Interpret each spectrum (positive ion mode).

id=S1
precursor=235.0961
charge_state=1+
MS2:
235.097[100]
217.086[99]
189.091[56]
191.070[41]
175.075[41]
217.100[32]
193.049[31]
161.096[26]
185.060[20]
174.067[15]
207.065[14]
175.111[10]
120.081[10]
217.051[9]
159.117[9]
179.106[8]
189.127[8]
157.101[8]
Ion C13H15O4+, likely [M+H]+ of C13H14O4; structure open. Estimated probability 0.79. Eluted at 1.0 min.
Peak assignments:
- 157.101 = C12H13+
- 161.096 = C11H13O+
- 174.067 = C11H10O2+•
- 175.075 = C11H11O2+
- 179.106 = C11H15O2+
- 185.060 = C12H9O2+
- 189.091 = C12H13O2+
- 191.070 = C11H11O3+
- 193.049 = C10H9O4+
- 207.065 = C11H11O4+
- 217.086 = C13H13O3+
- 235.097 = C13H15O4+ (precursor)

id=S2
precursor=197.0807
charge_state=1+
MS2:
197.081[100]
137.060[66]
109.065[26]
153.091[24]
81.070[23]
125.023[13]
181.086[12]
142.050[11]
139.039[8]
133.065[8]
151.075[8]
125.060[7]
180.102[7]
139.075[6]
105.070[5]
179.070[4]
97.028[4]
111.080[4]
Ion C10H13O4+, likely [M+H]+ of C10H12O4; structure open. Estimated probability 0.92. Eluted at 0.8 min.
Peak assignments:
- 81.070 = C6H9+
- 97.028 = C5H5O2+
- 105.070 = C8H9+
- 109.065 = C7H9O+
- 111.080 = C7H11O+
- 125.023 = C6H5O3+
- 125.060 = C7H9O2+
- 133.065 = C9H9O+
- 137.060 = C8H9O2+
- 139.039 = C7H7O3+
- 139.075 = C8H11O2+
- 151.075 = C9H11O2+
- 153.091 = C9H13O2+
- 179.070 = C10H11O3+
- 197.081 = C10H13O4+ (precursor)

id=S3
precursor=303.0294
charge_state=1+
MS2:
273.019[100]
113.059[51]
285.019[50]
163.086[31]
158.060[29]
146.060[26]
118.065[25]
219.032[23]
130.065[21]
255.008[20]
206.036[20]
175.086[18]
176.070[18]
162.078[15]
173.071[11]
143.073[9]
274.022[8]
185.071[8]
Ion C12H13Cl2N2O3+, likely [M+H]+ of C12H12Cl2N2O3; structure open. Estimated probability 0.92. Eluted at 0.9 min.
Peak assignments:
- 113.059 = C6H9O2+
- 118.065 = C8H8N+
- 130.065 = C9H8N+
- 146.060 = C9H8NO+
- 158.060 = C10H8NO+
- 162.078 = C9H10N2O+•
- 163.086 = C9H11N2O+
- 173.071 = C10H9N2O+
- 175.086 = C10H11N2O+
- 176.070 = C10H10NO2+
- 185.071 = C11H9N2O+
- 206.036 = C11H9ClNO+
- 219.032 = C11H8ClN2O+
- 255.008 = C11H9Cl2N2O+
- 273.019 = C11H11Cl2N2O2+
- 285.019 = C12H11Cl2N2O2+

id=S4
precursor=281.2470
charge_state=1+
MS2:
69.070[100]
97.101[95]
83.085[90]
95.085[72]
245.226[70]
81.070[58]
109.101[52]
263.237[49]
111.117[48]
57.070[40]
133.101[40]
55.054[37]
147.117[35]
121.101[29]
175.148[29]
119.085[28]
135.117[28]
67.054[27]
The ion is C18H33O2+. Likely class: Fatty Acyls. Estimated probability 1.00. Eluted at 0.9 min.
Peak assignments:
- 55.054 = C4H7+
- 57.070 = C4H9+
- 67.054 = C5H7+
- 69.070 = C5H9+
- 81.070 = C6H9+
- 83.085 = C6H11+
- 95.085 = C7H11+
- 97.101 = C7H13+
- 109.101 = C8H13+
- 111.117 = C8H15+
- 119.085 = C9H11+
- 133.101 = C10H13+
- 135.117 = C10H15+
- 147.117 = C11H15+
- 245.226 = C18H29+
- 263.237 = C18H31O+

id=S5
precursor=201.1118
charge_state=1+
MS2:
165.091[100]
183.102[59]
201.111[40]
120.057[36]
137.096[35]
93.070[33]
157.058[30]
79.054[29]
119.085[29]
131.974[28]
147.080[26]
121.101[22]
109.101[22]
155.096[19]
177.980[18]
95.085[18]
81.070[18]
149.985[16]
The ion is C10H17O4+. Estimated probability 0.99. Eluted at 1.0 min.
Peak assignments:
- 79.054 = C6H7+
- 81.070 = C6H9+
- 93.070 = C7H9+
- 95.085 = C7H11+
- 109.101 = C8H13+
- 119.085 = C9H11+
- 120.057 = C8H8O+•
- 137.096 = C9H13O+
- 147.080 = C10H11O+
- 165.091 = C10H13O2+
- 183.102 = C10H15O3+
- 201.111 = C10H17O4+ (precursor)

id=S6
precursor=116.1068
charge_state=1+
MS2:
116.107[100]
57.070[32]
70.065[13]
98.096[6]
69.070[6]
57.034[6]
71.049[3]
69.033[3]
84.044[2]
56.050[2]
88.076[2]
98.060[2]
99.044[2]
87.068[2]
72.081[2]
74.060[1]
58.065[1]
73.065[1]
The ion is C6H14NO+. Estimated probability 1.00. Eluted at 0.9 min.
Peak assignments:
- 56.050 = C3H6N+
- 57.034 = C3H5O+
- 57.070 = C4H9+
- 69.070 = C5H9+
- 70.065 = C4H8N+
- 71.049 = C4H7O+
- 72.081 = C4H10N+
- 74.060 = C3H8NO+
- 88.076 = C4H10NO+
- 98.096 = C6H12N+
- 116.107 = C6H14NO+ (precursor)

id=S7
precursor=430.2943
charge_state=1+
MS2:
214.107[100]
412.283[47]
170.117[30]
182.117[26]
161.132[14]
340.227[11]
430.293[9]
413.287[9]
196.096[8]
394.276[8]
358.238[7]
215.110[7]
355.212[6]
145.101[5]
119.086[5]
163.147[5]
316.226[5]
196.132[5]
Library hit: CCC(C)c1c(O)c(C(=O)C2C3C(C)CC(C)CC3C=CC2C2(C)OC2C)c(O)n1C; C26H39NO4; [M+H]+. Eluted at 0.9 min.
Peak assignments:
- 119.086 = C9H11+
- 145.101 = C11H13+
- 161.132 = C12H17+
- 163.147 = C12H19+
- 170.117 = C9H16NO2+ (piece *c1c(O)c(C(C)CC)n(C)c1O)
- 182.117 = C10H16NO2+
- 196.096 = C10H14NO3+ (piece *C(=O)c1c(O)c(C(C)CC)n(C)c1O)
- 196.132 = C11H18NO2+
- 214.107 = C10H16NO4+
- 316.226 = C20H30NO2+
- 340.227 = C22H30NO2+
- 358.238 = C22H32NO3+ (piece *C1C=CC2CC(C)CC(C)C2C1C(=O)c1c(O)c(C(C)CC)n(C)c1O)
- 412.283 = C26H38NO3+
- 430.293 = C26H40NO4+ (precursor)

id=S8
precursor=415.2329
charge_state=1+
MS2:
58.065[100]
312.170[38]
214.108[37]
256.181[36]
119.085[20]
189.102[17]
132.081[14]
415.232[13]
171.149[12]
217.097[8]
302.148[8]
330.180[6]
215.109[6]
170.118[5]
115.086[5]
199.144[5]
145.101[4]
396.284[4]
[M+H]+ of C22H30N4O4. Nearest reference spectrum Tentoxin, CC(C)CC1NC(=O)C(C)N(C)C(=O)CNC(=O)C(=Cc2ccccc2)N(C)C1=O; the fit is partial, so an isomer is as likely. Compound class: Organic acids and derivatives / Carboxylic acids and derivatives. Eluted at 0.9 min.
Peak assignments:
- 58.065 = C3H8N+
- 115.086 = C5H11N2O+
- 132.081 = C9H10N+
- 171.149 = C9H19N2O+
- 189.102 = C11H13N2O+
- 199.144 = C10H19N2O2+
- 217.097 = C12H13N2O2+
- 256.181 = C16H22N3+
- 312.170 = C18H22N3O2+
- 330.180 = C18H24N3O3+
- 415.232 = C22H31N4O4+ (precursor)

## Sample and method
Sample origin: Alternaria
Mass spectrometer: Q Exactive
Material: fungal culture extract
Extract: ethyl acetate
Method: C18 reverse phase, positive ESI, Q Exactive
Time: 3 weeks
Dataset: Chemical and Genetic Fungal Diversity
Keywords: LCMS, ALTERNARIA
Repository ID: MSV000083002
